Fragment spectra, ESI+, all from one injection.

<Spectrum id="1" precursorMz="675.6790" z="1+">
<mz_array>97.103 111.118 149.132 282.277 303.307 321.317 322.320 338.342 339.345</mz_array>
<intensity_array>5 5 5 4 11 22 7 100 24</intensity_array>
<ion>"" "" "C11H17+" "C18H36NO+" "" "C22H41O+" "" "C22H44NO+" ""</ion>
</Spectrum>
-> Ion formula C44H87N2O2+; adduct and structure open. Estimated probability 0.97. RT 9.9 min.

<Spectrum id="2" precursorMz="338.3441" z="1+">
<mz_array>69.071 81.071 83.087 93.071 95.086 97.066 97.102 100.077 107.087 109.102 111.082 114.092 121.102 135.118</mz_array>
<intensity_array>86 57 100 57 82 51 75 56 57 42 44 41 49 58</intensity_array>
<ion>"C5H9+" "C6H9+" "C6H11+" "C7H9+" "C7H11+" "C6H9O+" "C7H13+" "C5H10NO+" "C8H11+" "C8H13+" "C7H11O+" "C6H12NO+" "C9H13+" "C10H15+"</ion>
</Spectrum>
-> Ion formula C22H44NO+; adduct and structure open. May be an in-source fragment. Estimated probability 1.00. RT 9.9 min.

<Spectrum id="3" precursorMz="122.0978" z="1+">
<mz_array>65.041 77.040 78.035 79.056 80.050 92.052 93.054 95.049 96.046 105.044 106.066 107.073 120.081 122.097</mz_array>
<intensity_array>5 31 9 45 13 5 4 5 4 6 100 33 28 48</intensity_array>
<ion>"" "" "C5H4N+ (C3H8 lost)" "" "C5H6N+ (C3H6 lost)" "" "" "" "" "" "C7H8N+ (CH4 lost)" "" "" "C8H12N+ (precursor)"</ion>
</Spectrum>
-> Ion C8H12N+, likely [M+H]+ of C8H11N; structure open. Likely class: Pyridines and derivatives. Estimated probability 0.95. RT 13.2 min.
Structure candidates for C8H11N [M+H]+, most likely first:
  2,4,6-Trimethylpyridine, Cc1cc(C)nc(C)c1, p=0.28
  2,3,6-trimethylpyridine, Cc1ccc(C)c(C)n1, p=0.06
  2,3,5-Trimethylpyridine, Cc1cnc(C)c(C)c1, p=0.04
  not listed, p=0.62

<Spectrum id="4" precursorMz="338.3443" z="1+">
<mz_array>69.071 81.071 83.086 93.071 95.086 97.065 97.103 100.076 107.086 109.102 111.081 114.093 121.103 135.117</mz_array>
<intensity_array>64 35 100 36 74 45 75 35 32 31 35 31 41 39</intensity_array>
<ion>"C5H9+" "C6H9+" "C6H11+" "C7H9+" "C7H11+" "C6H9O+" "" "C5H10NO+" "C8H11+" "C8H13+" "C7H11O+" "" "" "C10H15+"</ion>
</Spectrum>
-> Ion formula C22H44NO+; adduct and structure open. May be an in-source fragment. Estimated probability 1.00. RT 9.9 min.

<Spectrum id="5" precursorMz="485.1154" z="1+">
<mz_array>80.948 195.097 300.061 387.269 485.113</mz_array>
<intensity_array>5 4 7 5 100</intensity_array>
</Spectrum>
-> Ion formula C23H21F3N2NaO3S+; adduct and structure open. Another ion of the same compound would help confirm this. Estimated probability 0.90. RT 8.1 min.

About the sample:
Instrument: maXis
Study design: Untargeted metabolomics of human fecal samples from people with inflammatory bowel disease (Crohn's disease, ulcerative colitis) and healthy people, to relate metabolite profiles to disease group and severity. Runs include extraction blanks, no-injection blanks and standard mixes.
Run details: run type: blank
Data set: IBD Severity Part 2 Human Samples
Tags: Human, IBD, Fecal, Serum
